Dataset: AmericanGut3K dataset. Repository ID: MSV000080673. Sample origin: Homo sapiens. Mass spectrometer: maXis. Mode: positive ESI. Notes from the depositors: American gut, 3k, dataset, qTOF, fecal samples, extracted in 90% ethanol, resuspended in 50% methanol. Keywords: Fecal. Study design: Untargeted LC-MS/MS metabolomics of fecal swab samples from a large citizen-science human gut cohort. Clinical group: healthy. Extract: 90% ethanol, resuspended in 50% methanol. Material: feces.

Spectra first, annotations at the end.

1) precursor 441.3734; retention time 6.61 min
{mass: 95.086 h: 127 ann: C7H11+; mass: 107.086 h: 68 ann: C8H11+; mass: 109.102 h: 83 ann: C8H13+; mass: 111.082 h: 74 ann: C7H11O+; mass: 119.086 h: 82 ann: C9H11+; mass: 121.102 h: 109 ann: C9H13+; mass: 123.118 h: 109 ann: C9H15+; mass: 133.102 h: 88 ann: C10H13+; mass: 135.118 h: 143 ann: C10H15+; mass: 147.117 h: 80 ann: C11H15+; mass: 149.133 h: 125 ann: C11H17+; mass: 159.117 h: 61 ann: C12H15+; mass: 161.133 h: 122 ann: C12H17+; mass: 163.149 h: 201 ann: C12H19+; mass: 173.133 h: 66 ann: C13H17+; mass: 175.149 h: 103 ann: C13H19+; mass: 177.165 h: 68 ann: C13H21+; mass: 187.149 h: 66 ann: C14H19+; mass: 189.164 h: 127 ann: C14H21+; mass: 191.181 h: 71 ann: C14H23+; mass: 193.159 h: 110; mass: 195.176 h: 86; mass: 201.165 h: 85 ann: C15H21+; mass: 203.180 h: 226 ann: C15H23+; mass: 207.175 h: 99; mass: 215.180 h: 152 ann: C16H23+; mass: 217.196 h: 139 ann: C16H25+; mass: 219.174 h: 152 ann: C15H23O+; mass: 221.191 h: 216 ann: C15H25O+; mass: 229.196 h: 94 ann: C17H25+; mass: 233.192 h: 162 ann: C16H25O+; mass: 247.206 h: 170 ann: C17H27O+; mass: 411.363 h: 65; mass: 423.362 h: 644 ann: C30H47O+ loss of H2O; mass: 424.365 h: 204; mass: 441.374 h: 999 ann: C30H49O2+ precursor}
2) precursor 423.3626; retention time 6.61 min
{mass: 95.085 h: 114 ann: C7H11+; mass: 107.088 h: 80; mass: 109.103 h: 172 ann: C8H13+; mass: 119.087 h: 61 ann: C9H11+; mass: 121.103 h: 157 ann: C9H13+; mass: 123.122 h: 71; mass: 134.095 h: 55; mass: 135.121 h: 87; mass: 147.114 h: 92; mass: 149.132 h: 150 ann: C11H17+; mass: 159.115 h: 170; mass: 160.121 h: 84; mass: 161.134 h: 296 ann: C12H17+; mass: 162.134 h: 64; mass: 163.148 h: 150 ann: C12H19+; mass: 187.148 h: 71 ann: C14H19+; mass: 191.183 h: 126; mass: 201.167 h: 130; mass: 202.161 h: 69; mass: 203.181 h: 143 ann: C15H23+; mass: 205.159 h: 55 ann: C14H21O+; mass: 205.196 h: 104 ann: C15H25+; mass: 217.194 h: 123 ann: C16H25+; mass: 219.172 h: 112; mass: 221.129 h: 55; mass: 229.200 h: 107; mass: 239.148 h: 98; mass: 243.210 h: 61 ann: C18H27+; mass: 255.208 h: 91; mass: 271.242 h: 55 ann: C20H31+; mass: 311.273 h: 57 ann: C23H35+; mass: 365.271 h: 66; mass: 405.352 h: 138 ann: C30H45+ loss of H2O; mass: 407.333 h: 74 ann: C29H43O+ loss of CH4; mass: 421.255 h: 115; mass: 423.364 h: 999 ann: C30H47O+ precursor}
3) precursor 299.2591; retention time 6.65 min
{mass: 81.070 h: 52 ann: C6H9+; mass: 83.086 h: 35 ann: C6H11+; mass: 95.085 h: 72 ann: C7H11+; mass: 97.101 h: 101 ann: C7H13+; mass: 107.086 h: 28 ann: C8H11+; mass: 109.101 h: 37 ann: C8H13+; mass: 111.117 h: 101 ann: C8H15+; mass: 123.117 h: 92 ann: C9H15+; mass: 125.096 h: 28 ann: C8H13O+; mass: 125.132 h: 66 ann: C9H17+; mass: 133.102 h: 30 ann: C10H13+; mass: 137.132 h: 31 ann: C10H17+; mass: 139.150 h: 26 ann: C10H19+; mass: 141.128 h: 297 ann: C9H17O+; mass: 142.132 h: 40; mass: 147.116 h: 30 ann: C11H15+; mass: 151.112 h: 30 ann: C10H15O+; mass: 165.164 h: 35 ann: C12H21+; mass: 167.144 h: 28 ann: C11H19O+; mass: 169.160 h: 36 ann: C11H21O+; mass: 179.141 h: 25; mass: 181.160 h: 24 ann: C12H21O+; mass: 193.160 h: 22; mass: 199.172 h: 29 ann: C12H23O2+; mass: 235.245 h: 31; mass: 240.233 h: 74; mass: 245.228 h: 144 ann: C18H29+ loss of 3 H2O; mass: 246.235 h: 36; mass: 253.252 h: 201 ann: C17H33O+ loss of CH2O2; mass: 254.258 h: 24; mass: 258.247 h: 23; mass: 263.238 h: 167 ann: C18H31O+ loss of 2 H2O; mass: 281.248 h: 166 ann: C18H33O2+ loss of H2O; mass: 282.251 h: 28; mass: 282.281 h: 43; mass: 299.259 h: 999 ann: C18H35O3+ precursor}
4) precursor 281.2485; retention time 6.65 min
{mass: 79.055 h: 72 ann: C6H7+; mass: 80.058 h: 85; mass: 81.069 h: 287 ann: C6H9+; mass: 83.087 h: 577 ann: C6H11+; mass: 85.102 h: 72 ann: C6H13+; mass: 93.069 h: 75 ann: C7H9+; mass: 95.085 h: 297 ann: C7H11+; mass: 97.101 h: 307 ann: C7H13+; mass: 98.071 h: 77; mass: 109.102 h: 200 ann: C8H13+; mass: 111.080 h: 72 ann: C7H11O+; mass: 111.120 h: 307; mass: 121.100 h: 127; mass: 123.118 h: 497 ann: C9H15+; mass: 133.102 h: 110 ann: C10H13+; mass: 135.117 h: 107 ann: C10H15+; mass: 141.095 h: 87; mass: 141.127 h: 999 ann: C9H17O+; mass: 142.129 h: 107; mass: 151.154 h: 80; mass: 153.075 h: 70; mass: 153.128 h: 105 ann: C10H17O+; mass: 165.126 h: 180; mass: 169.162 h: 165; mass: 170.160 h: 80; mass: 176.157 h: 92; mass: 179.146 h: 135; mass: 181.161 h: 102 ann: C12H21O+; mass: 185.150 h: 105; mass: 199.051 h: 77; mass: 244.149 h: 77; mass: 245.228 h: 235 ann: C18H29+ loss of 2 H2O; mass: 246.237 h: 72; mass: 253.255 h: 230 ann: C17H33O+ loss of CO; mass: 263.241 h: 182; mass: 264.228 h: 80}
5) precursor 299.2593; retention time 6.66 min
{mass: 81.070 h: 99 ann: C6H9+; mass: 83.085 h: 60 ann: C6H11+; mass: 95.085 h: 44 ann: C7H11+; mass: 97.064 h: 33 ann: C6H9O+; mass: 97.101 h: 159 ann: C7H13+; mass: 107.085 h: 38 ann: C8H11+; mass: 109.102 h: 57 ann: C8H13+; mass: 111.117 h: 89 ann: C8H15+; mass: 119.087 h: 43 ann: C9H11+; mass: 123.118 h: 141 ann: C9H15+; mass: 125.096 h: 41 ann: C8H13O+; mass: 125.133 h: 65 ann: C9H17+; mass: 133.105 h: 63; mass: 141.129 h: 299 ann: C9H17O+; mass: 142.130 h: 38; mass: 147.118 h: 39 ann: C11H15+; mass: 165.130 h: 68; mass: 167.147 h: 25; mass: 175.150 h: 32; mass: 179.141 h: 38; mass: 183.172 h: 30; mass: 193.159 h: 42; mass: 235.242 h: 34 ann: C17H31+ loss of CH2O2 + H2O; mass: 240.233 h: 137; mass: 245.227 h: 156 ann: C18H29+ loss of 3 H2O; mass: 246.229 h: 27; mass: 253.253 h: 197 ann: C17H33O+ loss of CH2O2; mass: 254.254 h: 44; mass: 258.246 h: 33; mass: 263.238 h: 201 ann: C18H31O+ loss of 2 H2O; mass: 264.241 h: 32; mass: 281.249 h: 246 ann: C18H33O2+ loss of H2O; mass: 282.248 h: 69; mass: 282.279 h: 63; mass: 282.317 h: 42; mass: 299.259 h: 999 ann: C18H35O3+ precursor}
6) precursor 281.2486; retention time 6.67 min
{mass: 81.069 h: 419 ann: C6H9+; mass: 83.085 h: 150 ann: C6H11+; mass: 84.089 h: 76; mass: 85.065 h: 68 ann: C5H9O+; mass: 89.061 h: 76; mass: 95.086 h: 224 ann: C7H11+; mass: 97.066 h: 119 ann: C6H9O+; mass: 97.099 h: 342; mass: 100.025 h: 65; mass: 107.087 h: 102 ann: C8H11+; mass: 109.103 h: 144 ann: C8H13+; mass: 111.120 h: 161; mass: 123.121 h: 207; mass: 124.114 h: 65; mass: 133.102 h: 65 ann: C10H13+; mass: 137.135 h: 76; mass: 141.127 h: 999 ann: C9H17O+; mass: 147.116 h: 65; mass: 151.112 h: 110 ann: C10H15O+; mass: 155.102 h: 71; mass: 157.122 h: 88 ann: C9H17O2+; mass: 167.144 h: 74 ann: C11H19O+; mass: 176.152 h: 74; mass: 189.168 h: 125; mass: 205.193 h: 74; mass: 221.222 h: 93; mass: 226.160 h: 65; mass: 231.091 h: 65; mass: 235.239 h: 99; mass: 245.226 h: 286 ann: C18H29+ loss of 2 H2O; mass: 246.194 h: 65; mass: 253.256 h: 360; mass: 254.245 h: 144; mass: 263.242 h: 207; mass: 264.243 h: 85; mass: 281.248 h: 473 ann: C18H33O2+ precursor}
7) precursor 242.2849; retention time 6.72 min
{mass: 85.101 h: 19 ann: C6H13+; mass: 99.081 h: 6; mass: 114.135 h: 7; mass: 242.285 h: 999 ann: C16H36N+ precursor}
8) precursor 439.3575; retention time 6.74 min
{mass: 82.074 h: 105; mass: 89.062 h: 92; mass: 95.085 h: 235 ann: C7H11+; mass: 107.085 h: 167 ann: C8H11+; mass: 111.083 h: 96; mass: 119.087 h: 199 ann: C9H11+; mass: 125.098 h: 193 ann: C8H13O+; mass: 127.117 h: 117; mass: 135.117 h: 243 ann: C10H15+; mass: 139.115 h: 155; mass: 149.130 h: 300; mass: 161.132 h: 191 ann: C12H17+; mass: 175.147 h: 175; mass: 177.163 h: 173 ann: C13H21+; mass: 187.148 h: 100 ann: C14H19+; mass: 189.165 h: 263 ann: C14H21+; mass: 193.161 h: 193; mass: 195.174 h: 183 ann: C13H23O+; mass: 203.178 h: 111; mass: 215.179 h: 217 ann: C16H23+; mass: 219.175 h: 303 ann: C15H23O+; mass: 221.189 h: 199 ann: C15H25O+; mass: 227.181 h: 113 ann: C17H23+; mass: 245.189 h: 549 ann: C17H25O+; mass: 247.202 h: 139; mass: 248.211 h: 94; mass: 259.201 h: 102; mass: 281.232 h: 94; mass: 285.221 h: 96 ann: C20H29O+; mass: 299.241 h: 111 ann: C21H31O+; mass: 313.251 h: 94; mass: 381.310 h: 127; mass: 410.354 h: 94; mass: 421.353 h: 273; mass: 437.233 h: 163; mass: 439.361 h: 999 ann: C30H47O2+ precursor}
9) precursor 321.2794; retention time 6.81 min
{mass: 79.054 h: 53 ann: C6H7+; mass: 81.035 h: 62 ann: C5H5O+; mass: 81.072 h: 97; mass: 82.074 h: 47; mass: 84.055 h: 20; mass: 87.001 h: 44; mass: 87.045 h: 51 ann: C4H7O2+; mass: 93.070 h: 41 ann: C7H9+; mass: 95.086 h: 178 ann: C7H11+; mass: 105.069 h: 23; mass: 107.083 h: 30; mass: 109.102 h: 68 ann: C8H13+; mass: 113.061 h: 62 ann: C6H9O2+; mass: 119.086 h: 112 ann: C9H11+; mass: 121.066 h: 60 ann: C8H9O+; mass: 121.094 h: 22; mass: 122.088 h: 20; mass: 123.083 h: 38; mass: 123.118 h: 39 ann: C9H15+; mass: 133.105 h: 39; mass: 134.107 h: 22; mass: 135.121 h: 38; mass: 137.133 h: 30 ann: C10H17+; mass: 145.100 h: 22; mass: 151.156 h: 23; mass: 163.062 h: 26; mass: 163.147 h: 28; mass: 171.142 h: 28; mass: 175.142 h: 26; mass: 193.197 h: 22 ann: C14H25+; mass: 195.123 h: 31; mass: 205.198 h: 46 ann: C15H25+; mass: 216.145 h: 22; mass: 261.222 h: 22 ann: C18H29O+ loss of C3H8O; mass: 303.263 h: 64; mass: 321.281 h: 999 ann: C21H37O2+ precursor}
10) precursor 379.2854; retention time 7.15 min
{mass: 81.033 h: 191 ann: C5H5O+; mass: 83.086 h: 76 ann: C6H11+; mass: 87.045 h: 139 ann: C4H7O2+; mass: 91.059 h: 62; mass: 95.052 h: 184; mass: 107.049 h: 117 ann: C7H7O+; mass: 109.100 h: 109 ann: C8H13+; mass: 113.060 h: 599 ann: C6H9O2+; mass: 118.087 h: 212; mass: 121.103 h: 117 ann: C9H13+; mass: 131.086 h: 98 ann: C10H11+; mass: 135.079 h: 67; mass: 135.117 h: 104 ann: C10H15+; mass: 137.130 h: 81; mass: 139.075 h: 109 ann: C8H11O2+; mass: 151.113 h: 106 ann: C10H15O+; mass: 161.130 h: 72; mass: 163.141 h: 70; mass: 165.131 h: 132; mass: 189.164 h: 72 ann: C14H21+; mass: 191.187 h: 96; mass: 199.154 h: 142; mass: 205.156 h: 67; mass: 215.174 h: 65; mass: 219.212 h: 190 ann: C16H27+; mass: 223.170 h: 78 ann: C14H23O2+; mass: 243.212 h: 92 ann: C18H27+; mass: 265.178 h: 84; mass: 283.244 h: 81 ann: C21H31+ loss of C2H8O4; mass: 301.253 h: 999 ann: C21H33O+ loss of C2H6O3; mass: 302.256 h: 207; mass: 319.231 h: 65 ann: C20H31O3+ loss of C3H8O; mass: 319.267 h: 523 ann: C21H35O2+ loss of C2H4O2; mass: 320.268 h: 104; mass: 377.358 h: 92; mass: 379.288 h: 143 ann: C23H39O4+ precursor}
11) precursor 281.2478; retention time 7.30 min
{mass: 79.057 h: 118; mass: 81.070 h: 178 ann: C6H9+; mass: 83.086 h: 638 ann: C6H11+; mass: 85.030 h: 162 ann: C4H5O2+; mass: 95.088 h: 272; mass: 97.103 h: 212 ann: C7H13+; mass: 99.081 h: 108 ann: C6H11O+; mass: 109.102 h: 136 ann: C8H13+; mass: 111.118 h: 312 ann: C8H15+; mass: 112.118 h: 106; mass: 121.103 h: 118 ann: C9H13+; mass: 125.128 h: 96; mass: 133.101 h: 296 ann: C10H13+; mass: 135.118 h: 132 ann: C10H15+; mass: 137.095 h: 260 ann: C9H13O+; mass: 139.148 h: 218 ann: C10H19+; mass: 147.117 h: 162 ann: C11H15+; mass: 149.134 h: 208 ann: C11H17+; mass: 151.112 h: 114 ann: C10H15O+; mass: 152.119 h: 98; mass: 153.124 h: 238; mass: 161.133 h: 224; mass: 163.146 h: 146; mass: 175.147 h: 240; mass: 177.166 h: 188 ann: C13H21+; mass: 179.145 h: 158 ann: C12H19O+; mass: 179.183 h: 124; mass: 193.161 h: 246 ann: C13H21O+ loss of C5H12O; mass: 207.177 h: 100 ann: C14H23O+ loss of C4H10O; mass: 221.223 h: 156; mass: 245.225 h: 322; mass: 247.245 h: 96; mass: 263.237 h: 999 ann: C18H31O+ loss of H2O; mass: 264.243 h: 400; mass: 265.254 h: 106; mass: 281.245 h: 178}
12) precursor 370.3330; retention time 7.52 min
{mass: 75.046 h: 52; mass: 79.055 h: 50 ann: C6H7+; mass: 85.104 h: 84; mass: 86.098 h: 644 ann: C5H12N+; mass: 95.090 h: 54; mass: 99.116 h: 42 ann: C7H15+; mass: 123.117 h: 54 ann: C9H15+; mass: 132.103 h: 999 ann: C6H14NO2+; mass: 133.107 h: 104; mass: 134.111 h: 86; mass: 161.069 h: 100; mass: 163.027 h: 65; mass: 179.176 h: 44; mass: 187.150 h: 42 ann: C14H19+; mass: 233.062 h: 50; mass: 253.252 h: 40 ann: C17H33O+; mass: 268.263 h: 33; mass: 324.330 h: 36; mass: 325.268 h: 102; mass: 325.343 h: 33; mass: 351.289 h: 56; mass: 352.297 h: 44; mass: 353.323 h: 31; mass: 365.147 h: 61; mass: 368.241 h: 104; mass: 368.734 h: 50; mass: 370.332 h: 222 ann: C22H44NO3+ precursor}
13) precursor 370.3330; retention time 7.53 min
{mass: 86.097 h: 586 ann: C5H12N+; mass: 88.106 h: 34; mass: 95.087 h: 24; mass: 97.102 h: 35; mass: 113.108 h: 29; mass: 125.132 h: 23; mass: 132.103 h: 999 ann: C6H14NO2+; mass: 133.107 h: 84; mass: 158.083 h: 39; mass: 208.214 h: 20; mass: 239.236 h: 115 ann: C16H31O+; mass: 281.247 h: 23; mass: 284.264 h: 26; mass: 288.071 h: 21; mass: 293.256 h: 31; mass: 324.296 h: 20; mass: 324.327 h: 76 ann: C21H42NO+ loss of CH2O2; mass: 336.296 h: 25; mass: 350.271 h: 20; mass: 352.324 h: 30; mass: 368.368 h: 22; mass: 368.426 h: 23; mass: 370.332 h: 287 ann: C22H44NO3+ precursor}
14) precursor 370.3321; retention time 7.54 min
{mass: 85.098 h: 30; mass: 86.097 h: 317 ann: C5H12N+; mass: 87.099 h: 49; mass: 97.103 h: 23; mass: 98.106 h: 33; mass: 99.118 h: 23; mass: 109.102 h: 31; mass: 132.103 h: 999 ann: C6H14NO2+; mass: 133.103 h: 67 ann: C10H13+; mass: 136.120 h: 22; mass: 141.165 h: 30; mass: 188.072 h: 26; mass: 284.268 h: 24; mass: 313.175 h: 22; mass: 324.327 h: 52 ann: C21H42NO+ loss of CH2O2; mass: 325.330 h: 32; mass: 352.320 h: 40; mass: 354.339 h: 24; mass: 368.231 h: 31; mass: 370.334 h: 288 ann: C22H44NO3+ precursor}
15) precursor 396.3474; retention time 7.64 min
{mass: 81.073 h: 35; mass: 86.097 h: 535 ann: C5H12N+; mass: 95.086 h: 43 ann: C7H11+; mass: 109.100 h: 41; mass: 121.102 h: 45 ann: C9H13+; mass: 132.102 h: 999 ann: C6H14NO2+; mass: 133.107 h: 107; mass: 146.099 h: 22; mass: 185.165 h: 21; mass: 205.211 h: 21; mass: 265.256 h: 70 ann: C18H33O+; mass: 266.259 h: 20; mass: 350.348 h: 35; mass: 368.173 h: 20; mass: 378.335 h: 23; mass: 396.346 h: 374 ann: C24H46NO3+ precursor}
16) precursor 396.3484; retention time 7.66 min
{mass: 86.044 h: 27; mass: 86.097 h: 686 ann: C5H12N+; mass: 87.100 h: 27; mass: 95.086 h: 36 ann: C7H11+; mass: 132.103 h: 999 ann: C6H14NO2+; mass: 133.107 h: 143; mass: 160.127 h: 21; mass: 226.134 h: 21; mass: 247.236 h: 32; mass: 265.254 h: 49 ann: C18H33O+; mass: 336.318 h: 29; mass: 350.342 h: 81 ann: C23H44NO+ loss of CH2O2; mass: 351.353 h: 25; mass: 378.340 h: 64; mass: 396.346 h: 331 ann: C24H46NO3+ precursor}
17) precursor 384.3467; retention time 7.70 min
{mass: 83.089 h: 144; mass: 95.087 h: 108 ann: C7H11+; mass: 107.086 h: 106 ann: C8H11+; mass: 109.106 h: 130; mass: 111.120 h: 49; mass: 115.961 h: 51; mass: 123.095 h: 77; mass: 123.118 h: 71 ann: C9H15+; mass: 125.096 h: 64 ann: C8H13O+; mass: 125.131 h: 73; mass: 128.108 h: 77 ann: C7H14NO+; mass: 132.104 h: 64 ann: C6H14NO2+; mass: 133.110 h: 71; mass: 142.126 h: 64; mass: 163.146 h: 77; mass: 170.152 h: 62; mass: 181.193 h: 64; mass: 199.054 h: 57; mass: 205.198 h: 69 ann: C15H25+; mass: 211.195 h: 60; mass: 212.198 h: 49; mass: 214.166 h: 64; mass: 223.238 h: 53; mass: 268.260 h: 49; mass: 279.935 h: 57; mass: 282.280 h: 53 ann: C18H36NO+; mass: 296.298 h: 128 ann: C19H38NO+ loss of C4H8O2; mass: 298.289 h: 51; mass: 305.177 h: 55; mass: 321.315 h: 122 ann: C22H41O+ loss of CH5NO2; mass: 324.325 h: 66 ann: C21H42NO+ loss of C2H4O2; mass: 338.342 h: 999 ann: C22H44NO+ loss of CH2O2; mass: 339.345 h: 217; mass: 369.332 h: 71; mass: 381.334 h: 57; mass: 384.346 h: 49 ann: C23H46NO3+ precursor}
18) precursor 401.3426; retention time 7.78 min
{mass: 85.063 h: 65; mass: 85.102 h: 53 ann: C6H13+; mass: 88.075 h: 59; mass: 111.079 h: 53; mass: 111.118 h: 80 ann: C8H15+; mass: 116.072 h: 53; mass: 119.087 h: 82 ann: C9H11+; mass: 125.095 h: 61 ann: C8H13O+; mass: 134.080 h: 85; mass: 135.083 h: 68; mass: 146.106 h: 65; mass: 147.107 h: 53; mass: 157.099 h: 51; mass: 159.119 h: 65 ann: C12H15+; mass: 159.150 h: 63; mass: 163.112 h: 72 ann: C11H15O+; mass: 177.130 h: 158; mass: 193.126 h: 55; mass: 218.161 h: 51; mass: 247.203 h: 76; mass: 253.199 h: 106; mass: 257.193 h: 95 ann: C18H25O+; mass: 264.144 h: 65; mass: 289.263 h: 112; mass: 337.331 h: 57; mass: 363.157 h: 53; mass: 365.318 h: 253; mass: 377.976 h: 59; mass: 382.336 h: 72; mass: 383.329 h: 999 ann: C27H43O+ loss of H2O; mass: 384.336 h: 315; mass: 385.251 h: 59; mass: 385.338 h: 53; mass: 399.259 h: 85; mass: 399.291 h: 78; mass: 401.347 h: 393 ann: C27H45O2+ precursor}

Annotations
1 (441.3734): Level 3: C30H48O2 | [M+H]+ | Soyaspongenol C or isomer | CC1(C)C=CC2(C)CCC3(C)C(=CCC4C5(C)CCC(O)C(C)(CO)C5CCC43C)C2C1
2 (423.3626): The ion is C30H47O+. Likely class: Prenol lipids. Estimated probability 0.97.
3 (299.2591): The ion is C18H35O3+.
4 (281.2485): The ion is C18H33O2+. Estimated probability 1.00.
5 (299.2593): The ion is C18H35O3+. Estimated probability 1.00.
6 (281.2486): The ion is C18H33O2+. Estimated probability 1.00.
7 (242.2849): The ion is C16H36N+.
8 (439.3575): The ion is C30H47O2+. Estimated probability 0.99.
9 (321.2794): The ion is C21H37O2+. Estimated probability 0.90.
Possible structures for C21H36O2 [M+H]+ (probability): pregnanediol, CC(O)C1CCC2C3CCC4CC(O)CCC4(C)C3CCC12C 0.10; 1-hydroxyhenicosa-2,12,15-trien-4-one, CCCCCC=CCC=CCCCCCCCC(=O)C=CCO 0.04; bolasterone m, CC1CC2CC(O)CCC2(C)C2CCC3(C)C(CCC3(C)O)C12 0.03; something else 0.83
10 (379.2854): The ion is C23H39O4+. Estimated probability 1.00.
11 (281.2478): The ion is C18H33O2+. Likely class: Fatty Acyls.
12 (370.3330): C22H44NO3+; most likely C22H43NO3 as [M+H]+. No structure assigned. Likely class: Carboxylic acids and derivatives. Estimated probability 0.92.
Possible structures for C22H43NO3 [M+H]+ (probability): Leu-C16:0, CCCCCCCCCCCCCCCC(=O)NC(CC(C)C)C(=O)O 0.37; N-Palmitoyl isoleucine, CCCCCCCCCCCCCCCC(=O)NC(C(=O)O)C(C)CC 0.15; something else 0.48
13 (370.3330): C22H44NO3+; most likely C22H43NO3 as [M+H]+. No structure assigned.
Possible structures for C22H43NO3 [M+H]+ (probability): Leu-C16:0, CCCCCCCCCCCCCCCC(=O)NC(CC(C)C)C(=O)O 0.39; N-Palmitoyl isoleucine, CCCCCCCCCCCCCCCC(=O)NC(C(=O)O)C(C)CC 0.15; something else 0.46
14 (370.3321): C22H44NO3+; most likely C22H43NO3 as [M+H]+. No structure assigned.
Possible structures for C22H43NO3 [M+H]+ (probability): Leu-C16:0, CCCCCCCCCCCCCCCC(=O)NC(CC(C)C)C(=O)O 0.39; N-Palmitoyl isoleucine, CCCCCCCCCCCCCCCC(=O)NC(C(=O)O)C(C)CC 0.15; something else 0.46
15 (396.3474): C24H45NO3, [M+H]+: FA 18:1 amide of leucine or an isomer (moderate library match). Double-bond position and branching are not determined.
16 (396.3484): C24H45NO3, [M+H]+: FA 18:1 amide of leucine or an isomer (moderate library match). Double-bond position and branching are not determined.
17 (384.3467): The ion is C23H46NO3+. Estimated probability 0.93.
18 (401.3426): The ion is C27H45O2+. Estimated probability 0.98.
Possible structures for C27H44O2 [M+H]+ (probability): alfacalcidol, C=C1C(=CC=C2CCCC3(C)C2CCC3C(C)CCCC(C)C)CC(O)CC1O 0.25; Cholesta-5,7-diene-1,3-diol, CC(C)CCCC(C)C1CCC2C3=CC=C4CC(O)CC(O)C4(C)C3CCC21C 0.10; cholesta-5,7-dien-3beta,24S-diol, CC(C)C(O)CCC(C)C1CCC2C3=CC=C4CC(O)CCC4(C)C3CCC21C 0.08; something else 0.57
